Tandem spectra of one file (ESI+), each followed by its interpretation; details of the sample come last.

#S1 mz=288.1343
MAJOR: m/z 125.0712 [C6H9N2O+] 195.0765 [C9H11N2O3+]
MODERATE: m/z 153.0659 [C7H9N2O2+]
MINOR: m/z 70.0658 [C4H8N+] 86.0970 [C5H12N+] 120.0811 [C8H10N+] 128.1070 [C7H14NO+] 146.0602 [C9H8NO+] 174.0550 [C10H8NO2+] 242.0804 242.1302 [C14H16N3O+] 270.0761 270.1134
-> The ion is C15H18N3O3+. tR 531 s.

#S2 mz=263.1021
MAJOR: m/z 105.0703 [C8H9+] 157.0761 [C10H9N2+] 175.0872 [C10H11N2O+]
MODERATE: m/z 91.0548 [C7H7+] 130.0653 [C9H8N+] 149.1075 [C9H13N2+] 158.0601 [C10H8NO+] 203.0840 221.0924 [C11H13N2O3+] 222.1102 245.0943
MINOR: m/z 70.0659 [C4H8N+] 79.0549 [C6H7+] 95.0497 [C6H7O+] 107.0495 [C7H7O+] 120.0809 [C8H10N+] 121.0652 [C8H9O+] 132.0445 [C8H6NO+] 136.0758 [C8H10NO+] 147.0807 [C10H11O+] 159.0919 [C10H11N2+] 172.0995 185.1082 [C12H13N2+] 207.1494 217.0996 235.1440 245.1289
-> Level 4: C13H14N2O4 | [M+H]+. tR 523 s.

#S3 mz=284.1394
MAJOR: m/z 130.0651 [C9H8N+ indolylmethyl (quinolinium)]
MODERATE: m/z 170.0598 [C11H8NO+] 284.1390 [C16H18N3O2+ precursor]
MINOR: m/z 132.0806 [C9H10N+ (piece *Cc1c[nH]c2ccccc12)]
-> cyclo(L-Trp-L-Pro), C16H17N3O2, [M+H]+, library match (level 2). SMILES O=C1NC(Cc2c[nH]c3ccccc23)C(=O)N2CCCC12. tR 539 s.

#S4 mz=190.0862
MAJOR: m/z 146.0600 [C9H8NO+]
MODERATE: m/z 74.0607 [C3H8NO+] 91.0547 [C7H7+] 94.0656 [C6H8N+] 105.0339 [C7H5O+] 110.0604 [C6H8NO+] 138.0550 [C7H8NO2+] 146.0961 [C10H12N+] 148.0757 [C9H10NO+] 150.0913 164.1069 174.0549 [C10H8NO2+] 174.0911 177.0420
MINOR: m/z 81.0341 [C5H5O+] 96.0449 [C5H6NO+] 105.0702 [C8H9+] 118.0656 [C8H8N+] 119.0856 [C9H11+] 120.0810 [C8H10N+] 121.0843 122.0603 [C7H8NO+] 125.0234 132.0809 [C9H10N+] 133.0649 [C9H9O+] 134.0602 [C8H8NO+] 136.0755 [C8H10NO+] 147.0803 [C10H11O+] 150.0549 [C8H8NO2+] 162.0739 164.0697 174.0798 175.0749
-> The ion is C11H12NO2+. tR 533 s.

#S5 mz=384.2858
MAJOR: m/z 70.0658 [C4H8N+] 172.1332 [C9H18NO2+]
MODERATE: m/z 72.0815 [C4H10N+] 86.0970 [C5H12N+] 116.0709 [C5H10NO2+] 271.2014 [C14H27N2O3+] 285.2170 [C15H29N2O3+] 343.1627
MINOR: m/z 98.0605 [C5H8NO+] 105.0704 [C8H9+] 169.1336 [C9H17N2O+] 174.1490 [C9H20NO2+] 183.1492 [C10H19N2O+] 185.1651 [C10H21N2O+] 188.1641 [C10H22NO2+] 191.1630 197.1279 [C10H17N2O2+] 211.1443 [C11H19N2O2+] 338.1385 366.1371 384.2849 [C20H38N3O4+ precursor]
-> Ion C20H38N3O4+, likely [M+H]+ of C20H37N3O4; structure open. tR 529 s.

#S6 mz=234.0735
MAJOR: m/z 110.0604 [C6H8NO+] 152.0706 [C8H10NO2+] 174.0526 [C8H9NNaO2+]
MODERATE: m/z 82.0657 [C5H8N+] 83.0497 [C5H7O+] 234.0738 [C10H13NNaO4+ precursor]
MINOR: m/z 83.0109 [C2H4NaO2+]
-> Ion C10H13NNaO4+, likely [M+Na]+ of C10H13NO4; structure open. tR 518 s.

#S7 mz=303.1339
MAJOR: m/z 257.1285 [C15H17N2O2+]
MODERATE: m/z 105.0705 [C8H9+] 121.0651 [C8H9O+] 130.0654 [C9H8N+] 229.1339 [C14H17N2O+] 285.1233 [C16H17N2O3+] 303.1358 [C16H19N2O4+ precursor]
MINOR: m/z 86.0970 [C5H12N+] 91.0548 [C7H7+] 212.1075 [C14H14NO+] 243.1134 [C14H15N2O2+] 285.1010
-> Ion C16H19N2O4+, likely [M+H]+ of C16H18N2O4; structure open. tR 540 s.
Candidates for C16H18N2O4 [M+H]+, with the chance of each: 0.10 C=CC1=C(C)C(=CC2=C(C)C(CCC(=O)O)C(=O)N2)NC1=O | 0.07 CCC1=C(C)C(=O)NC1=CC1=NC(=O)C(CCC(=O)O)=C1C (in silico) | 0.83 not listed

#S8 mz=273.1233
MAJOR: m/z 273.1235 [C15H17N2O3+ precursor]
MODERATE: m/z 70.0658 [C4H8N+] 213.0665 [C12H9N2O2+] 213.1022 [C13H13N2O+] 227.1181 [C14H15N2O+] 231.0768 [C12H11N2O3+] 255.0764 255.1127 [C15H15N2O2+]
MINOR: m/z 72.0815 [C4H10N+] 83.0861 [C6H11+] 86.0970 [C5H12N+] 91.0548 [C7H7+] 93.0703 [C7H9+] 105.0705 [C8H9+] 107.0496 [C7H7O+] 121.0651 [C8H9O+] 121.1015 [C9H13+] 126.0374 128.1070 133.0761 [C8H9N2+] 134.0841 [C8H10N2+•] 144.0657 [C6H10NO3+] 147.0441 [C9H7O2+] 151.0868 [C8H11N2O+] 153.0184 156.0479 175.0969 185.0708 [C11H9N2O+] 187.0868 [C11H11N2O+] 201.1031 [C12H13N2O+] 214.1096 [C13H14N2O+•] 225.1386 227.0856 228.1256 [C14H16N2O+•] 255.1490 256.0974 [C15H14NO3+]
-> The ion is C15H17N2O3+. tR 544 s.

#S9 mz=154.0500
MAJOR: m/z 136.0394 [C7H6NO2+] 154.0499 [C7H8NO3+ precursor]
MODERATE: m/z 108.0448 [C6H6NO+] 112.0397 [C5H6NO2+] 126.0552 [C6H8NO2+]
MINOR: m/z 71.9409 80.0501 [C5H6N+] 81.0341 [C5H5O+] 84.0450 [C4H6NO+] 84.0813 108.0812 112.1124 126.0915 126.1279 136.0752
-> Ion C7H8NO3+, likely [M+H]+ of C7H7NO3; structure open. tR 545 s.
Candidates for C7H7NO3 [M+H]+, with the chance of each: 0.23 5-Aminosalicylic acid, Nc1ccc(O)c(C(=O)O)c1 | 0.09 2-Amino-5-hydroxybenzoic acid, Nc1ccc(O)cc1C(=O)O | 0.05 3-Hydroxyanthranilic acid, Nc1c(O)cccc1C(=O)O | 0.63 not listed

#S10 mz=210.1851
MAJOR: m/z 95.0860 [C7H11+] 210.1852 [C13H24NO+ precursor]
MODERATE: m/z 81.0705 [C6H9+] 109.1015 [C8H13+] 151.1481 [C11H19+] 168.1747 [C11H22N+]
MINOR: m/z 83.0861 [C6H11+]
-> The ion is C13H24NO+. tR 533 s.

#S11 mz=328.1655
MAJOR: m/z 328.1652 [C18H22N3O3+ precursor]
MODERATE: m/z 250.1337 [C16H16N3+] 292.1442 [C18H18N3O+] 310.1546 [C18H20N3O2+]
MINOR: m/z 72.0814 [C4H10N+] 79.0549 [C6H7+] 80.0501 [C5H6N+] 86.0970 [C5H12N+] 92.0499 [C6H6N+] 106.0655 [C7H8N+] 110.0604 [C6H8NO+] 117.0576 [C8H7N+•] 120.0810 [C8H10N+] 121.0762 [C7H9N2+] 127.0867 [C6H11N2O+] 130.0652 [C9H8N+] 132.1019 [C6H14NO2+] 133.0760 [C8H9N2+] 135.0916 [C8H11N2+] 145.0759 [C9H9N2+] 146.0839 147.0916 [C9H11N2+] 151.0865 [C8H11N2O+] 155.0812 [C7H11N2O2+] 163.0862 [C9H11N2O+] 165.1024 [C9H13N2O+] 175.0866 [C10H11N2O+] 193.0971 [C10H13N2O2+] 197.0919 [C9H13N2O3+] 211.1073 [C10H15N2O3+] 236.1183 [C15H14N3+] 238.1337 [C15H16N3+] 264.1492 [C17H18N3+] 266.1287 [C16H16N3O+] 274.1335 [C18H16N3+] 280.1444 [C17H18N3O+]
-> Ion C18H22N3O3+, likely [M+H]+ of C18H21N3O3; structure open. tR 539 s.

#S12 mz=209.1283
MAJOR: m/z 209.1287 [C11H17N2O2+ precursor]
MODERATE: m/z 124.1123 [C8H14N+] 153.1386 [C9H17N2+] 181.1337 [C10H17N2O+]
MINOR: m/z 70.0666 84.0814 [C5H10N+] 91.0547 [C7H7+] 93.0704 [C7H9+] 95.0497 [C6H7O+] 95.0860 [C7H11+] 97.0652 [C6H9O+] 107.0859 [C8H11+] 111.0920 [C6H11N2+] 113.0718 [C5H9N2O+] 113.0799 114.0553 [C5H8NO2+] 121.0654 [C8H9O+] 121.1014 [C9H13+] 123.0807 [C8H11O+] 125.0710 [C6H9N2O+] 126.1279 [C8H16N+] 135.0921 [C8H11N2+] 140.0707 [C7H10NO2+] 141.0742 145.1011 149.0711 [C8H9N2O+] 149.0961 [C10H13O+] 149.1076 [C9H13N2+] 150.1154 152.0581 [C7H8N2O2+•] 163.1112 163.1230 [C10H15N2+] 164.1306 165.1388 [C10H17N2+] 191.1190 [C11H15N2O+] 192.0659
-> The ion is C11H17N2O2+. tR 526 s.

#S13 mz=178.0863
MAJOR: m/z 178.0861 [C10H12NO2+ precursor]
MODERATE: m/z 132.0808 [C9H10N+] 161.0835 [C10H11NO+•]
MINOR: m/z 80.0500 [C5H6N+] 91.0547 [C7H7+] 108.0447 [C6H6NO+] 117.0575 118.0654 [C8H8N+] 119.0493 [C8H7O+] 120.0809 [C8H10N+] 122.0605 [C7H8NO+] 132.0446 [C8H6NO+] 136.0757 [C8H10NO+] 137.0597 [C8H9O2+] 148.0757 [C9H10NO+] 149.0836 [C9H11NO+•] 150.0913 [C9H12NO+] 160.0756 [C10H10NO+]
-> Ion C10H12NO2+, likely [M+H]+ of C10H11NO2; structure open. tR 529 s.
Candidates for C10H11NO2 [M+H]+, with the chance of each: 0.40 5-[2H-Pyrrol-4-(3H)-ylidenemethyl]-2-furanmethanol, OCc1ccc(C=C2C=NCC2)o1 | 0.06 5-Hydroxytryptophol, OCCc1c[nH]c2ccc(O)cc12 | 0.04 3-(methoxymethyl)-1H-indol-5-ol, COCc1c[nH]c2ccc(O)cc12 | 0.50 not listed

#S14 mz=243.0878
MAJOR: m/z 243.0878 [C12H11N4O2+ precursor]
MODERATE: m/z 172.0870 [C10H10N3+] 216.0769 [C11H10N3O2+]
MINOR: m/z 145.0761 [C9H9N2+] 170.0714 [C10H8N3+] 198.0663 [C11H8N3O+] 200.0819 [C11H10N3O+]
-> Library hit: lumichrome; C12H10N4O2; [M+H]+; Cc1cc2nc3[nH]c(=O)[nH]c(=O)c3nc2cc1C. tR 547 s.

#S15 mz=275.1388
MAJOR: m/z 82.0658 [C5H8N+] 229.1336 [C14H17N2O+]
MODERATE: m/z 100.0761 [C5H10NO+] 120.0810 [C8H10N+] 132.0809 [C9H10N+] 257.1284 [C15H17N2O2+] 275.1357
MINOR: m/z 84.0814 [C5H10N+] 88.0399 [C3H6NO2+] 91.0548 [C7H7+] 105.0339 [C7H5O+] 105.0703 [C8H9+] 121.0650 [C8H9O+] 146.0602 [C9H8NO+] 158.0964 [C11H12N+] 188.0706 [C11H10NO2+]
-> Ion C15H19N2O3+, likely [M+H]+ of C15H18N2O3; structure open. tR 532 s.

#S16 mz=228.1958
MAJOR: m/z 186.1853 [C11H24NO+]
MODERATE: m/z 81.0705 [C6H9+] 95.0860 [C7H11+] 109.1015 [C8H13+] 168.1747 [C11H22N+] 228.1958 [C13H26NO2+ precursor]
MINOR: m/z 151.1481 [C11H19+] 210.1852 [C13H24NO+]
-> Ion C13H26NO2+, likely [M+H]+ of C13H25NO2; structure open. tR 537 s.
Candidates for C13H25NO2 [M+H]+, with the chance of each: 0.14 N-(9-methyl-8-oxodecyl)acetamide, CC(=O)NCCCCCCCC(=O)C(C)C | 0.13 N-(10-oxoundecyl)acetamide, CC(=O)CCCCCCCCCNC(C)=O | 0.12 CCCC(O)CC1CCCC(CC(C)=O)N1 | 0.04 N-(8-oxoundecyl)acetamide, CCCC(=O)CCCCCCCNC(C)=O | 0.57 not listed

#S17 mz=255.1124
MAJOR: m/z 227.1179 [C14H15N2O+] 255.1127 [C15H15N2O2+ precursor]
MODERATE: m/z 110.0604 [C6H8NO+] 182.0965 [C13H12N+] 209.1075 [C14H13N2+] 237.1022 [C15H13N2O+]
MINOR: m/z 72.0814 86.0970 165.1385 167.0729 169.0885 [C12H11N+•] 177.1388 185.0710 [C11H9N2O+] 214.1632 219.1501 237.1606
-> Ion C15H15N2O2+, likely [M+H]+ of C15H14N2O2; structure open. tR 537 s.
Candidates for C15H14N2O2 [M+H]+, with the chance of each: 0.26 1-propan-2-yl-9H-pyrido[3,4-b]indole-3-carboxylic acid, CC(C)c1nc(C(=O)O)cc2c1[nH]c1ccccc12 | 0.04 1-propyl-9H-pyrido[3,4-b]indole-3-carboxylic acid, CCCc1nc(C(=O)O)cc2c1[nH]c1ccccc12 | 0.70 not listed

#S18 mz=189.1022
MAJOR: m/z 189.1023 [C11H13N2O+ precursor]
MODERATE: m/z 70.0658 [C4H8N+] 120.0446 [C7H6NO+]
MINOR: m/z 95.0132 105.0703 [C8H9+] 121.0286 133.0650 [C9H9O+] 144.0808 [C10H10N+] 146.0963 [C10H12N+] 161.0711 [C9H9N2O+] 165.0213
-> Ion C11H13N2O+, likely [M+H]+ of C11H12N2O; structure open. tR 538 s.
Candidates for C11H12N2O [M+H]+, with the chance of each: 0.47 1,2,3,9-tetrahydropyrrolo[2,1-b]quinazolin-9-ol, OC1c2ccccc2N=C2CCCN21 | 0.06 2-propan-2-yl-3H-quinazolin-4-one, CC(C)c1nc2ccccc2c(=O)[nH]1 | 0.47 not listed

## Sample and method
Acquired on: Q Exactive
Preparation in this study: Agar plate cultures extracted with ethyl acetate, dried, redissolved in methanol; Vanquish UHPLC, C18 column, water/acetonitrile with formic acid gradient, Q Exactive Orbitrap, mixed polarity mode.
This injection: medium: modified maltose-yeast extract-malt extract agar; run type: medium control
Title: Metabolomics of plant pathogen Streptomyces sp. 11-1-2
Tags: Streptomyces, Phytotoxin, Plant pathogen, metabolomics
